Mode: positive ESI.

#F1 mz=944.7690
strong (>30%): 599.506 [C42H65NO+•] 623.503 [C41H67O4+] 647.506 [C43H67O4+] 927.727
medium (5-30%): 337.278 597.513 625.523
weak (<5%): 311.251 601.510 909.736 [C61H97O5+]
Annotation: The ion is C61H102NO6+. RT 1586 s.

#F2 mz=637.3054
strong (>30%): 525.181 [C21H33O15+] 581.243 [C25H41O15+]
medium (5-30%): 337.024 [C7H13O15+] 393.087 [C11H21O15+] 637.306 [C29H49O15+ precursor]
weak (<5%): 469.118
Annotation: C29H49O15+ fits the precursor and fragments; [M+H]+ of C29H48O15. Structure not assigned. RT 498 s.

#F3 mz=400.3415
strong (>30%): 341.268 [C20H37O4+]
medium (5-30%): 84.982 239.201 [C15H27O2+] 400.337
Annotation: The ion is C23H46NO4+. Class: Fatty Acyls. RT 433 s.

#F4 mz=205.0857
strong (>30%): 93.070 [C7H9+] 107.085 [C8H11+] 121.101 [C9H13+] 135.117 149.132
medium (5-30%): 95.085 109.101 123.117 177.161 205.087 [C12H13O3+ precursor]
Annotation: The ion is C12H13O3+. RT 1748 s.

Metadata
Organism: Homo sapiens
Mass spectrometer: LTQ Velos ETD
Sample: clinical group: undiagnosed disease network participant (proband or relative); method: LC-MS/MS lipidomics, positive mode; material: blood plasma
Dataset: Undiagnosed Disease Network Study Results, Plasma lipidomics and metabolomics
